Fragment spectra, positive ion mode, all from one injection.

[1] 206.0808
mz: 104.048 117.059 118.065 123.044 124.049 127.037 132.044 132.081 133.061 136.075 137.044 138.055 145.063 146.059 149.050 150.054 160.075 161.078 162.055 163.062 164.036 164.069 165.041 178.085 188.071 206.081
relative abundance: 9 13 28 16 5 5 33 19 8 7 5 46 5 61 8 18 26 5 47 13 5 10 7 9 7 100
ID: Likely formula C11H11NO3 ([M+H]+, ion C11H12NO3+). Retention 3.4 min.
Assigned peaks: 206.081 precursor; 188.071 C11H10NO2+; 178.085 C10H12NO2+; 165.041 C8H7NO3+•; 163.062 C9H9NO2+•; 162.055 C9H8NO2+; 160.075 C10H10NO+; 150.054 C8H8NO2+; 146.059 C9H8NO+; 138.055 C7H8NO2+; 136.075 C8H10NO+; 132.081 C9H10N+; 132.044 C8H6NO+; 123.044 C7H7O2+; 118.065 C8H8N+
Chance of each structure for C11H11NO3 [M+H]+: Indolelactic acid, O=C(O)C(O)Cc1c[nH]c2ccccc12, p=0.17; 1-(5,6-dihydroxy-1H-indol-3-yl)propan-2-one, CC(=O)Cc1c[nH]c2cc(O)c(O)cc12, p=0.04; something else, p=0.79

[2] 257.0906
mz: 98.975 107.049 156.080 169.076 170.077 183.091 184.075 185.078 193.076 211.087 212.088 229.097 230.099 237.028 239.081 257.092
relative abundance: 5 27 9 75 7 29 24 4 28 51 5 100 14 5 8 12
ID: Likely formula C14H12N2O3 ([M+H]+, ion C14H13N2O3+). Retention 3.5 min.
Assigned peaks: 257.092 precursor; 239.081 C14H11N2O2+; 229.097 C13H13N2O2+; 211.087 C13H11N2O+; 193.076 C13H9N2+; 184.075 C12H10NO+; 183.091 C12H11N2+; 169.076 C11H9N2+; 156.080 C11H10N+; 107.049 C7H7O+
Chance of each structure for C14H12N2O3 [M+H]+: dichotomine A, CC(O)c1nc(C(=O)O)cc2c1[nH]c1ccccc12, p=0.28; something else, p=0.72

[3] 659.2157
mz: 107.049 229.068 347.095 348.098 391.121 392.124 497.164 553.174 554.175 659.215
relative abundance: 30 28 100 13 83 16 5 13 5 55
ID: Likely formula C27H40O17 ([M+Na]+, ion C27H40NaO17+). Class: Organooxygen compounds. Retention 3.5 min.
Assigned peaks: 659.215 precursor; 497.164 C23H29O12+; 229.068 C8H14NaO6+; 107.049 C7H7O+

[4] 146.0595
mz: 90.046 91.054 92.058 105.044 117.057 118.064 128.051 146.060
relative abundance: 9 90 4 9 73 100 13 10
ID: Ion formula C9H8NO+; adduct and structure open. Retention 3.6 min.
Assigned peaks: 146.060 precursor; 118.064 C8H8N+; 117.057 C8H7N+•; 91.054 C7H7+

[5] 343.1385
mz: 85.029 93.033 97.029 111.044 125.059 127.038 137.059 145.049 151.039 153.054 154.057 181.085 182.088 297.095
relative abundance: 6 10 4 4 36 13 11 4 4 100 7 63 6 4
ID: Ion formula C16H23O8+; adduct and structure open. Retention 3.7 min.
Assigned peaks: 297.095 C14H17O7+; 181.085 C10H13O3+; 153.054 C8H9O3+; 151.039 C8H7O3+; 145.049 C6H9O4+; 137.059 C8H9O2+; 127.038 C6H7O3+; 125.059 C7H9O2+; 111.044 C6H7O2+; 97.029 C5H5O2+; 93.033 C6H5O+; 85.029 C4H5O2+

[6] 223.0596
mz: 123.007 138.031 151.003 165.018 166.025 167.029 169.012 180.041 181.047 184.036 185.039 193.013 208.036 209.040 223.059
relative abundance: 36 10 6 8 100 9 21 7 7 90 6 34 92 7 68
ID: Ion formula C11H11O5+; adduct and structure open. Retention 3.8 min.
Assigned peaks: 223.059 precursor; 208.036 C10H8O5+•; 193.013 C9H5O5+; 184.036 C8H8O5+•; 169.012 C7H5O5+; 166.025 C8H6O4+•; 165.018 C8H5O4+; 138.031 C7H6O3+•
Chance of each structure for C11H10O5 [M+H]+: 4-hydroxy-5,8-dimethoxychromen-2-one, COc1ccc(OC)c2c(O)cc(=O)oc12, p=0.18; something else, p=0.82

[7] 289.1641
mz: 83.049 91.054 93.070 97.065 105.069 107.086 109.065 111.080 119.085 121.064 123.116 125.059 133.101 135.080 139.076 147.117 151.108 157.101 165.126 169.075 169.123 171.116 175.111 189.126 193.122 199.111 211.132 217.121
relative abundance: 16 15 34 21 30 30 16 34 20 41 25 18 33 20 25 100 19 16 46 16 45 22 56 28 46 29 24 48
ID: Likely formula C14H24O6 ([M+H]+, ion C14H25O6+). Retention 3.8 min.
Assigned peaks: 211.132 C12H19O3+; 199.111 C14H15O+; 193.122 C12H17O2+; 175.111 C12H15O+; 171.116 C13H15+; 169.123 C10H17O2+; 165.126 C11H17O+; 157.101 C12H13+; 147.117 C11H15+; 139.076 C8H11O2+; 135.080 C9H11O+; 133.101 C10H13+; 125.059 C7H9O2+; 123.116 C9H15+; 121.064 C8H9O+; 119.085 C9H11+; 111.080 C7H11O+; 109.065 C7H9O+; 107.086 C8H11+; 105.069 C8H9+; 97.065 C6H9O+; 93.070 C7H9+; 91.054 C7H7+; 83.049 C5H7O+
Chance of each structure for C14H24O6 [M+H]+: 3,10-dihydroxy-4,9-dimethyldodec-6-enedioic acid, CC(CC=CCC(C)C(O)CC(=O)O)C(O)CC(=O)O, p=0.48; something else, p=0.52

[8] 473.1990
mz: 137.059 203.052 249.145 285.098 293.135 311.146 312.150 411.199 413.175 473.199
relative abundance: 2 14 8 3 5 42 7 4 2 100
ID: Likely formula C20H34O11 ([M+Na]+, ion C20H34NaO11+). Retention 3.8 min.
Assigned peaks: 473.199 precursor; 411.199 C19H32NaO8+; 311.146 C14H24NaO6+; 293.135 C14H22NaO5+; 249.145 C13H22NaO3+; 203.052 C6H12NaO6+; 137.059 C8H9O2+

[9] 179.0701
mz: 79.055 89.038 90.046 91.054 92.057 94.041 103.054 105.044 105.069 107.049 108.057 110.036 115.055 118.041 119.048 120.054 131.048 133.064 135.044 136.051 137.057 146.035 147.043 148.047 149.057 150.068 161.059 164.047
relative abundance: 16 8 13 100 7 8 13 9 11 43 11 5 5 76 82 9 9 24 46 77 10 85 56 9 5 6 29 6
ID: Likely formula C10H10O3 ([M+H]+, ion C10H11O3+). Retention 3.9 min.
Assigned peaks: 161.059 C10H9O2+; 147.043 C9H7O2+; 146.035 C9H6O2+•; 136.051 C8H8O2+•; 135.044 C8H7O2+; 133.064 C9H9O+; 131.048 C9H7O+; 119.048 C8H7O+; 118.041 C8H6O+•; 115.055 C9H7+; 108.057 C7H8O+•; 107.049 C7H7O+; 105.069 C8H9+; 103.054 C8H7+; 91.054 C7H7+; 90.046 C7H6+•; 89.038 C7H5+; 79.055 C6H7+
Chance of each structure for C10H10O3 [M+H]+: Coniferyl aldehyde, COc1cc(C=CC=O)ccc1O, p=0.15; 3-(3-hydroxy-4-methoxyphenyl)prop-2-enal, COc1ccc(C=CC=O)cc1O, p=0.14; 3-(2-hydroxy-3-methoxyphenyl)prop-2-enal, COc1cccc(C=CC=O)c1O, p=0.05; 3-(3-hydroxy-2-methoxyphenyl)prop-2-enal, COc1c(O)cccc1C=CC=O, p=0.04; something else, p=0.62

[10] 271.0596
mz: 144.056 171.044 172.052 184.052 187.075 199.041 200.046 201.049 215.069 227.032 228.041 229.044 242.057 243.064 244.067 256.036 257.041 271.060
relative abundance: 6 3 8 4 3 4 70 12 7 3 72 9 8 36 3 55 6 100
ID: Level 3: related to the [M+H]+ ion of Lichexanthone, COc1cc(C)c2c(=O)c3c(O)cc(OC)cc3oc2c1, with -CH4 (-16.0313 Da). So [M+H]+ of C15H10O5. Treat the relationship as a lead only. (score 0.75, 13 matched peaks). Retention 3.9 min.
Assigned peaks: 271.060 precursor; 256.036 C14H8O5+•; 243.064 C14H11O4+; 242.057 C14H10O4+•; 228.041 C13H8O4+•; 227.032 C13H7O4+; 215.069 C13H11O3+; 200.046 C12H8O3+•; 172.052 C11H8O2+•

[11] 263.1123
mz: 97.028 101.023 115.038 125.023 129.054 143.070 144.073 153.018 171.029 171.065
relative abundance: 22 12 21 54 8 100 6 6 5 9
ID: Likely formula C11H18O7 ([M+H]+, ion C11H19O7+). Retention 4.0 min.
Assigned peaks: 171.065 C8H11O4+; 143.070 C7H11O3+; 129.054 C6H9O3+; 125.023 C6H5O3+; 115.038 C5H7O3+; 101.023 C4H5O3+; 97.028 C5H5O2+

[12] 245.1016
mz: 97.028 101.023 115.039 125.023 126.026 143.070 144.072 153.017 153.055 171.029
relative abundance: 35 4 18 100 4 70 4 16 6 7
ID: Likely formula C11H16O6 ([M+H]+, ion C11H17O6+). Retention 4.0 min.
Assigned peaks: 171.029 C7H7O5+; 153.055 C8H9O3+; 143.070 C7H11O3+; 125.023 C6H5O3+; 115.039 C5H7O3+; 101.023 C4H5O3+; 97.028 C5H5O2+
Chance of each structure for C11H16O6 [M+H]+: diethyl 2,6-dioxoheptanedioate, CCOC(=O)C(=O)CCCC(=O)C(=O)OCC, p=0.18; something else, p=0.82

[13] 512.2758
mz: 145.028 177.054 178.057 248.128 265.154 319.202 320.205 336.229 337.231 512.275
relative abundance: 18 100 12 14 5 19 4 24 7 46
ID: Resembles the [M+H]+ spectrum of Di-feruloyl-spermidine (COc1cc(C=CC(=O)NCCCCNCCCNC(=O)C=Cc2ccc(O)c(OC)c2)ccc1O, m/z 498.2599); the precursor differs by +CH2. That gives C28H37N3O6 ([M+H]+). Likely change: one more CH2 (methylated form or homolog). Treat the relationship as a lead only. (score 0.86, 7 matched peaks). Retention 4.0 min.
Assigned peaks: 512.275 precursor; 319.202 C18H27N2O3+; 248.128 C14H18NO3+; 177.054 C10H9O3+; 145.028 C9H5O2+

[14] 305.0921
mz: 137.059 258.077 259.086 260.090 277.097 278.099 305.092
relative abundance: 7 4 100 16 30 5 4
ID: Likely formula C18H12N2O3 ([M+H]+, ion C18H13N2O3+). Retention 4.1 min.
Assigned peaks: 305.092 precursor; 277.097 C17H13N2O2+; 259.086 C17H11N2O+
Chance of each structure for C18H12N2O3 [M+H]+: O=C(O)c1cc2c([nH]c3ccccc32)c(-c2ccc(O)cc2)n1, p=0.47; O=C(O)c1cc2c([nH]c3ccccc32)c(-c2cccc(O)c2)n1, p=0.13; 6-phenoxy-9H-pyrido[3,4-b]indole-3-carboxylic acid, O=C(O)c1cc2c(cn1)[nH]c1ccc(Oc3ccccc3)cc12, p=0.05; something else, p=0.35

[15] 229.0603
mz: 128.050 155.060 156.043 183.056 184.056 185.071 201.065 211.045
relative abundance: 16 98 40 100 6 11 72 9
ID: Ion formula C12H9N2O3+; adduct and structure open. Retention 4.2 min.
Assigned peaks: 201.065 C11H9N2O2+; 185.071 C11H9N2O+; 183.056 C11H7N2O+; 156.043 C10H6NO+; 155.060 C10H7N2+; 128.050 C9H6N+

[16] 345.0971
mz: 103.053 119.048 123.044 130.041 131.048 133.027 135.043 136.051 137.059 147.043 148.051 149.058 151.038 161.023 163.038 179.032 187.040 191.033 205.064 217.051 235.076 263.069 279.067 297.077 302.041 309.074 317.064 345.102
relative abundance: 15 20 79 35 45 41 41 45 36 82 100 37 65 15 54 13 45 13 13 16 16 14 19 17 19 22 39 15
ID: Likely formula C18H16O7 ([M+H]+, ion C18H17O7+). Retention 4.2 min.
Assigned peaks: 317.064 C16H13O7+; 309.074 C18H13O5+; 302.041 C15H10O7+•; 263.069 C17H11O3+; 205.064 C15H9O+; 191.033 C10H7O4+; 179.032 C9H7O4+; 163.038 C9H7O3+; 161.023 C9H5O3+; 151.038 C8H7O3+; 148.051 C9H8O2+•; 147.043 C9H7O2+; 137.059 C8H9O2+; 136.051 C8H8O2+•; 135.043 C8H7O2+; 131.048 C9H7O+; 130.041 C9H6O+•; 123.044 C7H7O2+; 119.048 C8H7O+; 103.053 C8H7+
Chance of each structure for C18H16O7 [M+H]+: O=C(O)C=Cc1ccc2c(c1)OC(CO)C(c1ccc(O)c(O)c1)O2, p=0.19; Isoamericanoic acid A, O=C(O)C=Cc1ccc2c(c1)OC(c1ccc(O)c(O)c1)C(CO)O2, p=0.11; something else, p=0.70

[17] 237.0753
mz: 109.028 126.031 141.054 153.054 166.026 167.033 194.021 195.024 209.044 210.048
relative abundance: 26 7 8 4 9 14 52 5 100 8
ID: Likely formula C12H12O5 ([M+H]+, ion C12H13O5+). Retention 4.2 min.
Assigned peaks: 209.044 C10H9O5+; 194.021 C9H6O5+•; 167.033 C8H7O4+; 153.054 C8H9O3+; 141.054 C7H9O3+; 109.028 C6H5O2+
Chance of each structure for C12H12O5 [M+H]+: CCOc1cc(=O)oc2cc(O)c(OC)cc12 (in silico), p=0.09; CCOc1cc(=O)oc2cc(OC)c(O)cc12 (in silico), p=0.04; something else, p=0.87

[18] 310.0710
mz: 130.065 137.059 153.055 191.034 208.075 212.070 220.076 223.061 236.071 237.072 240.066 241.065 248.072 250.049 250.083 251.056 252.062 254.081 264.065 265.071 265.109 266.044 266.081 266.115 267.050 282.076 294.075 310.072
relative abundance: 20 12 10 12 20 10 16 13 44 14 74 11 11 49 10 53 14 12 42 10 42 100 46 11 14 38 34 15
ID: Ion formula C17H12NO5+; adduct and structure open. Retention 4.3 min.
Assigned peaks: 310.072 precursor; 282.076 C16H12NO4+; 266.081 C16H12NO3+; 266.044 C15H8NO4+; 264.065 C16H10NO3+; 254.081 C15H12NO3+; 251.056 C15H9NO3+•; 250.049 C15H8NO3+; 240.066 C14H10NO3+; 223.061 C14H9NO2+•; 220.076 C15H10NO+; 212.070 C13H10NO2+; 208.075 C14H10NO+; 191.034 C10H7O4+; 130.065 C9H8N+

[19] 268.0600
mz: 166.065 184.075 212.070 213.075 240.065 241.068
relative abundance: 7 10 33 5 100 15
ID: Ion formula C15H10NO4+; adduct and structure open. Retention 4.4 min.
Assigned peaks: 240.065 C14H10NO3+; 212.070 C13H10NO2+; 184.075 C12H10NO+; 166.065 C12H8N+

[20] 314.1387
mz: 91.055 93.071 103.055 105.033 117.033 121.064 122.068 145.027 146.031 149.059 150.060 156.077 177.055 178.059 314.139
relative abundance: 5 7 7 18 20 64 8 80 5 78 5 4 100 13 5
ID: Ion formula C18H20NO4+; adduct and structure open. Retention 4.4 min.
Assigned peaks: 314.139 precursor; 177.055 C10H9O3+; 149.059 C9H9O2+; 145.027 C9H5O2+; 121.064 C8H9O+; 117.033 C8H5O+; 105.033 C7H5O+; 103.055 C8H7+; 91.055 C7H7+

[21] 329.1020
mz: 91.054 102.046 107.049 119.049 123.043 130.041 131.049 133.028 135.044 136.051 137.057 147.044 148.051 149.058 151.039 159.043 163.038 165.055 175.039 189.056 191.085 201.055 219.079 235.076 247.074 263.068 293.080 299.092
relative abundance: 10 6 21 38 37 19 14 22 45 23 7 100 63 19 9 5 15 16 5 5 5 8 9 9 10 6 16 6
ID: Ion formula C18H17O6+; adduct and structure open. Retention 4.5 min.
Assigned peaks: 299.092 C17H15O5+; 293.080 C18H13O4+; 263.068 C17H11O3+; 247.074 C17H11O2+; 219.079 C16H11O+; 201.055 C12H9O3+; 191.085 C15H11+; 175.039 C10H7O3+; 165.055 C9H9O3+; 163.038 C9H7O3+; 159.043 C10H7O2+; 151.039 C8H7O3+; 148.051 C9H8O2+•; 147.044 C9H7O2+; 136.051 C8H8O2+•; 135.044 C8H7O2+; 133.028 C8H5O2+; 131.049 C9H7O+; 130.041 C9H6O+•; 123.043 C7H7O2+; 119.049 C8H7O+; 107.049 C7H7O+; 91.054 C7H7+

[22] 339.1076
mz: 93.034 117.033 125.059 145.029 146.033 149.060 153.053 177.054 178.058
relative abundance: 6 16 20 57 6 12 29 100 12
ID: Ion formula C16H19O8+; adduct and structure open. Class: Cinnamic acids and derivatives. Retention 4.5 min.
Assigned peaks: 177.054 C10H9O3+; 153.053 C8H9O3+; 149.060 C9H9O2+; 145.029 C9H5O2+; 125.059 C7H9O2+; 117.033 C8H5O+; 93.034 C6H5O+

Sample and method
Source given for the study: food metagenome
Instrument: maXis
Study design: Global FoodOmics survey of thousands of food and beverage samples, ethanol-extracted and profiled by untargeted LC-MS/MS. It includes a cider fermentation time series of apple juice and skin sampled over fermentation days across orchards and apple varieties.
Extract: ethanol-water
Method: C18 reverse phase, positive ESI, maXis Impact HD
Material: food
Study: GFOP - Food - Plate1-26;28
Accession: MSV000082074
